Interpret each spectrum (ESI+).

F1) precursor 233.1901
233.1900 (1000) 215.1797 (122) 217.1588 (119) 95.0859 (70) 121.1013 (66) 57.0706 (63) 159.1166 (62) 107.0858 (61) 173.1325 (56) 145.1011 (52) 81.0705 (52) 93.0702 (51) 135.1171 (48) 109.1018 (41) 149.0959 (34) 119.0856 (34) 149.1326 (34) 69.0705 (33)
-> Ion formula C16H25O+; adduct and structure open. Elutes at 10.3 min.
Assigned peaks: 233.1900 = precursor | 217.1588 = C15H21O+ loss of CH4 | 215.1797 = C16H23+ loss of H2O | 173.1325 = C13H17+ loss of C3H8O | 159.1166 = C12H15+ loss of C4H10O | 149.1326 = C11H17+ loss of C5H8O | 149.0959 = C10H13O+ loss of C6H12 | 145.1011 = C11H13+ loss of C5H12O | 135.1171 = C10H15+ loss of C6H10O | 121.1013 = C9H13+ | 119.0856 = C9H11+ | 109.1018 = C8H13+ | 107.0858 = C8H11+ | 95.0859 = C7H11+ | 93.0702 = C7H9+ | 81.0705 = C6H9+ | 69.0705 = C5H9+ | 57.0706 = C4H9+

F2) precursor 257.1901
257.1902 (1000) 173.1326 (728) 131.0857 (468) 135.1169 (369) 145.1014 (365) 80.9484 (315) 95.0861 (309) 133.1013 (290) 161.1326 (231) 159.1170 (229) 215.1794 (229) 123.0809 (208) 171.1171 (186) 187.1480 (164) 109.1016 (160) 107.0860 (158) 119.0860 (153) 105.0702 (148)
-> Ion formula C18H25O+; adduct and structure open. Elutes at 10.3 min.
Assigned peaks: 257.1902 = precursor | 215.1794 = C16H23+ loss of C2H2O | 187.1480 = C14H19+ loss of C4H6O | 173.1326 = C13H17+ loss of C5H8O | 171.1171 = C13H15+ loss of C5H10O | 161.1326 = C12H17+ loss of C6H8O | 159.1170 = C12H15+ loss of C6H10O | 145.1014 = C11H13+ | 135.1169 = C10H15+ | 133.1013 = C10H13+ | 131.0857 = C10H11+ | 123.0809 = C8H11O+ | 119.0860 = C9H11+ | 109.1016 = C8H13+ | 107.0860 = C8H11+ | 105.0702 = C8H9+ | 95.0861 = C7H11+

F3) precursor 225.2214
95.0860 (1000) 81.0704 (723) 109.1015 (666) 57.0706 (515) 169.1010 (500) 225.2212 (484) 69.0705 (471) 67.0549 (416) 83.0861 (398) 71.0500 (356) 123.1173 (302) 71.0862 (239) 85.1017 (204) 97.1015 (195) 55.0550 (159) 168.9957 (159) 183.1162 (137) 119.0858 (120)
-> Ion formula C15H29O+; adduct and structure open. Elutes at 10.3 min.
Candidates, with the chance of each: pentadec-2-en-4-one, CC=CC(=O)CCCCCCCCCCC as [M+H]+: 0.08 | 2-hydroxypentadecan-4-one, CCCCCCCCCCCC(=O)CC(C)O as [M+H-H2O]+: 0.04 | 1-hydroxypentadecan-4-one, CCCCCCCCCCCC(=O)CCCO as [M+H-H2O]+: 0.03 | pentadec-3-en-2-one, CCCCCCCCCCCC=CC(C)=O as [M+H]+: 0.03 | none of these: 0.82
Assigned peaks: 225.2212 = precursor | 123.1173 = C9H15+ | 109.1015 = C8H13+ | 97.1015 = C7H13+ | 95.0860 = C7H11+ | 85.1017 = C6H13+ | 83.0861 = C6H11+ | 81.0704 = C6H9+ | 71.0862 = C5H11+ | 71.0500 = C4H7O+ | 69.0705 = C5H9+ | 67.0549 = C5H7+ | 57.0706 = C4H9+ | 55.0550 = C4H7+

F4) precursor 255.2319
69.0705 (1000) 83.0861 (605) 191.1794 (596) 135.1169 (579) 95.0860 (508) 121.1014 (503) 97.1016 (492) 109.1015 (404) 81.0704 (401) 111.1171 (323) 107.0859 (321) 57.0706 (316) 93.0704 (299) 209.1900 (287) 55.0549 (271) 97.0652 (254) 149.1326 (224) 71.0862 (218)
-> Ion formula C16H31O2+; adduct and structure open. Elutes at 10.4 min.
Assigned peaks: 209.1900 = C14H25O+ loss of C2H6O | 191.1794 = C14H23+ loss of C2H8O2 | 135.1169 = C10H15+ | 121.1014 = C9H13+ | 111.1171 = C8H15+ | 109.1015 = C8H13+ | 107.0859 = C8H11+ | 97.1016 = C7H13+ | 97.0652 = C6H9O+ | 95.0860 = C7H11+ | 93.0704 = C7H9+ | 83.0861 = C6H11+ | 81.0704 = C6H9+ | 71.0862 = C5H11+ | 69.0705 = C5H9+ | 57.0706 = C4H9+ | 55.0549 = C4H7+

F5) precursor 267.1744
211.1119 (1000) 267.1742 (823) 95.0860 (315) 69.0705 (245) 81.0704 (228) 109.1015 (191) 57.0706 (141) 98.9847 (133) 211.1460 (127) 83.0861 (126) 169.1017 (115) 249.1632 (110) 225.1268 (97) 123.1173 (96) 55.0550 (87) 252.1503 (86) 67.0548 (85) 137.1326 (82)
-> Ion formula C19H23O+; adduct and structure open. Elutes at 10.4 min.
Assigned peaks: 267.1742 = precursor | 211.1119 = C15H15O+ loss of C4H8 | 169.1017 = C13H13+ loss of C6H10O | 137.1326 = C10H17+ | 123.1173 = C9H15+ | 109.1015 = C8H13+ | 95.0860 = C7H11+ | 83.0861 = C6H11+ | 81.0704 = C6H9+ | 69.0705 = C5H9+ | 67.0548 = C5H7+ | 57.0706 = C4H9+ | 55.0550 = C4H7+

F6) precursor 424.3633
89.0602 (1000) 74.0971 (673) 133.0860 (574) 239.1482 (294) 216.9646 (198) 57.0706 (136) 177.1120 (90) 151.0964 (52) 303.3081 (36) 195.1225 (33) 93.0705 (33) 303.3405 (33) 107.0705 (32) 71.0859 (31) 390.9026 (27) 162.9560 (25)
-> Ion formula C22H50NO6+; adduct and structure open. Likely class: Organooxygen compounds. Elutes at 10.4 min.
Assigned peaks: 151.0964 = C6H15O4+ | 57.0706 = C4H9+

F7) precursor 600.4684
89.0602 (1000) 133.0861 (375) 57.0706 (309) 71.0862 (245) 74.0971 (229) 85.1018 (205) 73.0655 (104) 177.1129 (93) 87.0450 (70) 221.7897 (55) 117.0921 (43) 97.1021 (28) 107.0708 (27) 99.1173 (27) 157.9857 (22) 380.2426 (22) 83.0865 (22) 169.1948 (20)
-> Ion formula C30H66NO10+; adduct and structure open. Likely class: Organooxygen compounds. Elutes at 10.4 min.
Assigned peaks: 177.1129 = C8H17O4+ | 133.0861 = C6H13O3+ | 117.0921 = C6H13O2+ | 89.0602 = C4H9O2+ | 87.0450 = C4H7O2+ | 85.1018 = C6H13+ | 73.0655 = C4H9O+ | 71.0862 = C5H11+ | 57.0706 = C4H9+

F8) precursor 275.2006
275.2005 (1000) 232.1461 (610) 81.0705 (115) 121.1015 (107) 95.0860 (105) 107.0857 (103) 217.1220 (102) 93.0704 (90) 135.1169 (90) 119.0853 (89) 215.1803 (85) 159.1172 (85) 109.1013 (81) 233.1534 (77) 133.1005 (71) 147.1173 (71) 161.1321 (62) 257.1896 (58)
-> Ion formula C18H27O2+; adduct and structure open. Elutes at 10.5 min.
Assigned peaks: 275.2005 = precursor | 232.1461 = C15H20O2+• | 215.1803 = C16H23+ loss of C2H4O2 | 161.1321 = C12H17+ | 159.1172 = C12H15+ | 147.1173 = C11H15+ | 135.1169 = C10H15+ | 121.1015 = C9H13+ | 119.0853 = C9H11+ | 109.1013 = C8H13+ | 107.0857 = C8H11+ | 95.0860 = C7H11+ | 93.0704 = C7H9+ | 81.0705 = C6H9+

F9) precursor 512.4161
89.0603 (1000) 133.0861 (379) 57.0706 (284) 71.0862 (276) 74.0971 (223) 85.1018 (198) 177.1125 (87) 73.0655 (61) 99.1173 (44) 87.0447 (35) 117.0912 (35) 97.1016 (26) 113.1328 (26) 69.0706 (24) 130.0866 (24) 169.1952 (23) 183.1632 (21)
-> Ion formula C26H58NO8+; adduct and structure open. Likely class: Organooxygen compounds. Elutes at 10.5 min.
Assigned peaks: 177.1125 = C8H17O4+ | 133.0861 = C6H13O3+ | 99.1173 = C7H15+ | 89.0603 = C4H9O2+ | 85.1018 = C6H13+ | 73.0655 = C4H9O+ | 71.0862 = C5H11+ | 57.0706 = C4H9+

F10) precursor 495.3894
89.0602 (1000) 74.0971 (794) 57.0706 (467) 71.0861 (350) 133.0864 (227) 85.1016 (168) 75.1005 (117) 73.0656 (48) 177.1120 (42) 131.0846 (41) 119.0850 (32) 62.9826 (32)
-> Ion formula C26H55O8+; adduct and structure open. Elutes at 10.5 min.
Assigned peaks: 177.1120 = C8H17O4+ | 133.0864 = C6H13O3+ | 89.0602 = C4H9O2+ | 85.1016 = C6H13+ | 73.0656 = C4H9O+ | 71.0861 = C5H11+ | 57.0706 = C4H9+

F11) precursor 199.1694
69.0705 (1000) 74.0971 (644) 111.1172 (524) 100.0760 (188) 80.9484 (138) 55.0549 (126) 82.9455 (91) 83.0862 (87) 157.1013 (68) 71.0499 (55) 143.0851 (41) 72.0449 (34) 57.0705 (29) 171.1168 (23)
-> Ion formula C12H23O2+; adduct and structure open. Elutes at 10.5 min.
Candidates, with the chance of each: CC(C)C(=O)OCC(C)(C)C(O)C(C)C as [M+H-H2O]+: 0.12 | [(E)-6-methylhept-4-enyl] 2-methylpropanoate, CC(C)C=CCCCOC(=O)C(C)C as [M+H]+: 0.03 | none of these: 0.85
Assigned peaks: 111.1172 = C8H15+ loss of C4H8O2 | 83.0862 = C6H11+ | 71.0499 = C4H7O+ | 69.0705 = C5H9+ | 55.0549 = C4H7+

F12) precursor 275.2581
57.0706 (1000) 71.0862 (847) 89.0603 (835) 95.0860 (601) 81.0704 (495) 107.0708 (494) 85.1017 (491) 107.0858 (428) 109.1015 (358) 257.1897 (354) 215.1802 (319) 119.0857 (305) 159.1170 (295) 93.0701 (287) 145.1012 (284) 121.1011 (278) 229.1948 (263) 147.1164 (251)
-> C16H35O3+; most likely C16H34O3 as [M+H]+. No structure assigned. Elutes at 10.6 min.
Candidates for C16H34O3 [M+H]+, with the chance of each: 2-(2-dodecoxyethoxy)ethanol, CCCCCCCCCCCCOCCOCCO: 0.30 | 2-[2-(10-methylundecoxy)ethoxy]ethanol, CC(C)CCCCCCCCCOCCOCCO: 0.04 | 3-dodecoxy-2-methoxypropan-1-ol, CCCCCCCCCCCCOCC(CO)OC: 0.03 | none of these: 0.63
Assigned peaks: 121.1011 = C9H13+ | 109.1015 = C8H13+ | 107.0858 = C8H11+ | 107.0708 = C4H11O3+ | 95.0860 = C7H11+ | 93.0701 = C7H9+ | 85.1017 = C6H13+ | 81.0704 = C6H9+ | 71.0862 = C5H11+ | 57.0706 = C4H9+

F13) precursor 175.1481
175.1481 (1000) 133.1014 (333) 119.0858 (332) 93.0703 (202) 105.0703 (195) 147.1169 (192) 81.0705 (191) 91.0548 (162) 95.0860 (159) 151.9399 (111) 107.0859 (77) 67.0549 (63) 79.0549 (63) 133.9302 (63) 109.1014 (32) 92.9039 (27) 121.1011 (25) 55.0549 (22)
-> Ion formula C13H19+; adduct and structure open. Elutes at 10.6 min.
Assigned peaks: 175.1481 = precursor | 147.1169 = C11H15+ loss of C2H4 | 133.1014 = C10H13+ loss of C3H6 | 121.1011 = C9H13+ loss of C4H6 | 119.0858 = C9H11+ loss of C4H8 | 109.1014 = C8H13+ loss of C5H6 | 107.0859 = C8H11+ loss of C5H8 | 105.0703 = C8H9+ loss of C5H10 | 95.0860 = C7H11+ loss of C6H8 | 93.0703 = C7H9+ loss of C6H10 | 91.0548 = C7H7+ loss of C6H12 | 81.0705 = C6H9+ loss of C7H10 | 79.0549 = C6H7+ loss of C7H12 | 67.0549 = C5H7+ | 55.0549 = C4H7+

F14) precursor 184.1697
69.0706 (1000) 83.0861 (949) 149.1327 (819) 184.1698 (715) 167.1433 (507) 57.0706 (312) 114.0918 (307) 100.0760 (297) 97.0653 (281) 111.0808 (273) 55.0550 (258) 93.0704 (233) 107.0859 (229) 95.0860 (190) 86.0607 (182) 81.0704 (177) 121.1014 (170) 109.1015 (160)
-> Ion formula C11H22NO+; adduct and structure open. Elutes at 10.6 min.
Assigned peaks: 184.1698 = precursor | 167.1433 = C11H19O+ loss of NH3 | 149.1327 = C11H17+ loss of H2O + NH3 | 121.1014 = C9H13+ loss of C2H9NO | 114.0918 = C6H12NO+ loss of C5H10 | 111.0808 = C7H11O+ loss of C4H11N | 109.1015 = C8H13+ loss of C3H9NO | 107.0859 = C8H11+ loss of C3H11NO | 100.0760 = C5H10NO+ loss of C6H12 | 97.0653 = C6H9O+ loss of C5H13N | 95.0860 = C7H11+ loss of C4H11NO | 93.0704 = C7H9+ loss of C4H13NO | 86.0607 = C4H8NO+ loss of C7H14 | 83.0861 = C6H11+ | 81.0704 = C6H9+ | 69.0706 = C5H9+ | 57.0706 = C4H9+ | 55.0550 = C4H7+

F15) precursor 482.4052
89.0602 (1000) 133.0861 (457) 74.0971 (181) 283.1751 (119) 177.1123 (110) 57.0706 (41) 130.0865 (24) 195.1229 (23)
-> C25H56NO7+; most likely C25H52O7 as [M+NH4]+. No structure assigned. Elutes at 10.6 min.
Candidates for C25H52O7 [M+NH4]+, with the chance of each: CCCCCCCCCCCCCOCCOCCOCCOCCOCCOCCO: 0.21 | CCCCCCCCCCCC(C)OCCOCCOCCOCCOCCOCCO (in silico): 0.12 | CC(C)CCCCCCCCCCOCCOCCOCCOCCOCCOCCO: 0.03 | none of these: 0.64
Assigned peaks: 283.1751 = C12H27O7+ | 57.0706 = C4H9+

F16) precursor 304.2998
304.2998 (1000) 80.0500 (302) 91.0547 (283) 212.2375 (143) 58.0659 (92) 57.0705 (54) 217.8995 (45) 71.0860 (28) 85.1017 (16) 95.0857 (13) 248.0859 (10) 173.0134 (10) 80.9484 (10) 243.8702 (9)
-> Ion formula C21H38N+; adduct and structure open. Elutes at 10.7 min.
Assigned peaks: 304.2998 = precursor | 212.2375 = C14H30N+ loss of C7H8 | 95.0857 = C7H11+ | 91.0547 = C7H7+ | 85.1017 = C6H13+ | 80.0500 = C5H6N+ | 71.0860 = C5H11+ | 58.0659 = C3H8N+ | 57.0705 = C4H9+

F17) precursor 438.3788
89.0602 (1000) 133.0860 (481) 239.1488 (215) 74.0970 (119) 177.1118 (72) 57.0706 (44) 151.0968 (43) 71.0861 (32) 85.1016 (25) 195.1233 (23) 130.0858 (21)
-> C23H52NO6+; most likely C23H48O6 as [M+NH4]+. No structure assigned. Likely class: Organooxygen compounds. Elutes at 10.7 min.
Candidates for C23H48O6 [M+NH4]+, with the chance of each: 2-[2-[2-[2-(2-tridecoxyethoxy)ethoxy]ethoxy]ethoxy]ethanol, CCCCCCCCCCCCCOCCOCCOCCOCCOCCO: 0.19 | CCCCCCCCCCCC(C)OCCOCCOCCOCCOCCO (in silico): 0.13 | none of these: 0.68
Assigned peaks: 239.1488 = C10H23O6+ | 151.0968 = C6H15O4+ | 57.0706 = C4H9+

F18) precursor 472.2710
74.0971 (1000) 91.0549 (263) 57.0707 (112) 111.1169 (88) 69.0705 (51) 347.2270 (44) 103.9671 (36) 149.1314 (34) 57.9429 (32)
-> Ion formula C27H38NO6+; adduct and structure open. Likely class: Benzene and substituted derivatives. Elutes at 10.7 min.
Assigned peaks: 111.1169 = C8H15+ | 91.0549 = C7H7+ | 69.0705 = C5H9+ | 57.0707 = C4H9+

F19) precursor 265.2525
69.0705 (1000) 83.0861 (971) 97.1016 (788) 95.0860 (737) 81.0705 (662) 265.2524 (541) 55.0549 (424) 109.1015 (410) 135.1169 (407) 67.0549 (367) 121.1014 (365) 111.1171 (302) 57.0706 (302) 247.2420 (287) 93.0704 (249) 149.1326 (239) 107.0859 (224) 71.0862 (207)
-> Ion formula C18H33O+; adduct and structure open. Likely class: Fatty Acyls. Elutes at 10.8 min.
Assigned peaks: 265.2524 = precursor | 247.2420 = C18H31+ loss of H2O | 149.1326 = C11H17+ | 135.1169 = C10H15+ | 121.1014 = C9H13+ | 111.1171 = C8H15+ | 109.1015 = C8H13+ | 107.0859 = C8H11+ | 97.1016 = C7H13+ | 95.0860 = C7H11+ | 93.0704 = C7H9+ | 83.0861 = C6H11+ | 81.0705 = C6H9+ | 71.0862 = C5H11+ | 69.0705 = C5H9+ | 67.0549 = C5H7+ | 57.0706 = C4H9+ | 55.0549 = C4H7+

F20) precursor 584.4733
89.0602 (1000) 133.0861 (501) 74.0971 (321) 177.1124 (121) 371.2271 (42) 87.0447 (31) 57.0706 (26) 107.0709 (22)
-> Ion formula C30H66NO9+; adduct and structure open. Likely class: Organooxygen compounds. Elutes at 10.8 min.
Assigned peaks: 177.1124 = C8H17O4+ | 133.0861 = C6H13O3+ | 89.0602 = C4H9O2+

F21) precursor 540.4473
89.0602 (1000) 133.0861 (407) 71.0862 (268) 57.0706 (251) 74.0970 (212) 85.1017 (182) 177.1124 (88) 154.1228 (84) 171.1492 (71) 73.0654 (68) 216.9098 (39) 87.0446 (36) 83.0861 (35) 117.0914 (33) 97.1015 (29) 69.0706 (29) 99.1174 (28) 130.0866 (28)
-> Ion formula C28H62NO8+; adduct and structure open. Likely class: Organooxygen compounds. Elutes at 10.9 min.
Assigned peaks: 154.1228 = C9H16NO+ | 85.1017 = C6H13+ | 73.0654 = C4H9O+ | 71.0862 = C5H11+ | 57.0706 = C4H9+

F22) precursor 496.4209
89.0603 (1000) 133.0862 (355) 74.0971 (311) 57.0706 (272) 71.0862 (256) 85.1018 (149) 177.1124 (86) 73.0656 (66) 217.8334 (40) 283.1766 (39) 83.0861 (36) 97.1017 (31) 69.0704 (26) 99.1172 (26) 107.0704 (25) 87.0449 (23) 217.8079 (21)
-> Ion formula C26H58NO7+; adduct and structure open. Likely class: Organooxygen compounds. Elutes at 10.9 min.
Assigned peaks: 85.1018 = C6H13+ | 73.0656 = C4H9O+ | 71.0862 = C5H11+ | 57.0706 = C4H9+

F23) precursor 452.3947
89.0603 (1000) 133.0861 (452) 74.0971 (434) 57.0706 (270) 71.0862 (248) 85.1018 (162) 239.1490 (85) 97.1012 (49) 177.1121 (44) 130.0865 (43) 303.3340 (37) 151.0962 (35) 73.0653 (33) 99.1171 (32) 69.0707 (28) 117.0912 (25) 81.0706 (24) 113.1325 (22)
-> Ion formula C24H54NO6+; adduct and structure open. Likely class: Organooxygen compounds. Elutes at 11.0 min.
Assigned peaks: 239.1490 = C10H23O6+ | 97.1012 = C7H13+ | 85.1018 = C6H13+ | 71.0862 = C5H11+ | 57.0706 = C4H9+

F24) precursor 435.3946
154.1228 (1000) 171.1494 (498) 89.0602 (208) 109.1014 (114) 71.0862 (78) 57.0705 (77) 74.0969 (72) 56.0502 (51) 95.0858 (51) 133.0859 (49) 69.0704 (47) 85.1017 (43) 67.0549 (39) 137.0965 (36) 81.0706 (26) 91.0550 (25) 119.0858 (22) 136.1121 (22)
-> Ion formula C27H51N2O2+; adduct and structure open. Elutes at 11.0 min.
Assigned peaks: 171.1494 = C9H19N2O+ | 154.1228 = C9H16NO+ | 109.1014 = C8H13+ | 95.0858 = C7H11+ | 85.1017 = C6H13+ | 74.0969 = C4H12N+ | 71.0862 = C5H11+ | 69.0704 = C5H9+ | 57.0705 = C4H9+ | 56.0502 = C3H6N+

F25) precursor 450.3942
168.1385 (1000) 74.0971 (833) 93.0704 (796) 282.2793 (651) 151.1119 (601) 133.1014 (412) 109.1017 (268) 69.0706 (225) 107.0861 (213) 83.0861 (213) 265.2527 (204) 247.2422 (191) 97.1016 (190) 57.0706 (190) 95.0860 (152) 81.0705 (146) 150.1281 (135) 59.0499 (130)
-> Tentative composition C28H52NO3+. Elutes at 11.0 min.
Assigned peaks: 282.2793 = C18H36NO+ | 265.2527 = C18H33O+ | 247.2422 = C18H31+ | 168.1385 = C10H18NO+ | 151.1119 = C10H15O+ | 150.1281 = C10H16N+ | 133.1014 = C10H13+ | 109.1017 = C8H13+ | 107.0861 = C8H11+ | 97.1016 = C7H13+ | 95.0860 = C7H11+ | 93.0704 = C7H9+ | 83.0861 = C6H11+ | 81.0705 = C6H9+ | 74.0971 = C4H12N+ | 69.0706 = C5H9+ | 59.0499 = C3H7O+ | 57.0706 = C4H9+

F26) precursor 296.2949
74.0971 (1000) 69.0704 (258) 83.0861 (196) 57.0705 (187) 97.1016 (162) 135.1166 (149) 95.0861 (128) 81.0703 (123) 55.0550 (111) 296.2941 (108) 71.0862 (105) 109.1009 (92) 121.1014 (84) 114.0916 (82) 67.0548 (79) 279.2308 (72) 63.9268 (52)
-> C19H38NO+; most likely C19H37NO as [M+H]+. No structure assigned. Elutes at 11.0 min.
Assigned peaks: 296.2941 = precursor | 135.1166 = C10H15+ | 121.1014 = C9H13+ | 114.0916 = C6H12NO+ | 109.1009 = C8H13+ | 97.1016 = C7H13+ | 95.0861 = C7H11+ | 83.0861 = C6H11+ | 81.0703 = C6H9+ | 74.0971 = C4H12N+ | 71.0862 = C5H11+ | 69.0704 = C5H9+ | 67.0548 = C5H7+ | 57.0705 = C4H9+ | 55.0550 = C4H7+

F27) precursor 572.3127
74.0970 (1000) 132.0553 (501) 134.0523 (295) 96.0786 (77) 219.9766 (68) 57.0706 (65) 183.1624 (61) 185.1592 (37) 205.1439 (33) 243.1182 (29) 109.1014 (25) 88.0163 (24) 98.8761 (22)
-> No confident match or formula. Elutes at 11.0 min.

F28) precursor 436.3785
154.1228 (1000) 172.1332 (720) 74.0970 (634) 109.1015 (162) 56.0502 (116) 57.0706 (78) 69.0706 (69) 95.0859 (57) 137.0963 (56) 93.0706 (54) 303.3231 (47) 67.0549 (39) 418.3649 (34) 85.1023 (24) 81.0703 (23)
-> C27H50NO3+; most likely C27H49NO3 as [M+H]+. No structure assigned. Likely class: Carboxylic acids and derivatives. Elutes at 11.1 min.
Assigned peaks: 172.1332 = C9H18NO2+ | 154.1228 = C9H16NO+ | 137.0963 = C9H13O+ | 109.1015 = C8H13+ | 95.0859 = C7H11+ | 93.0706 = C7H9+ | 74.0970 = C4H12N+ | 69.0706 = C5H9+ | 57.0706 = C4H9+ | 56.0502 = C3H6N+

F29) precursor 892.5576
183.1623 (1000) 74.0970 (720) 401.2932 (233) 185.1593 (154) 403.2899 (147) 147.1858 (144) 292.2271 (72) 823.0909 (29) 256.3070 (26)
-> No confident match or formula. Elutes at 11.1 min.

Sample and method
Source given for the study: environmental samples
Acquired on: Q Exactive HF
Preparation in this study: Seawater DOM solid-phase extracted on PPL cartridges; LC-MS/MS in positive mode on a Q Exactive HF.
Run details: method: LC-MS/MS positive mode, Q Exactive HF; extract: PPL solid-phase extraction; material: seawater dissolved organic matter; setting: ocean cast 43
Data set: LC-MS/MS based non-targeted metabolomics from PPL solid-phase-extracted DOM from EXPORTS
Keywords: DOM, LC-MS/MS
MassIVE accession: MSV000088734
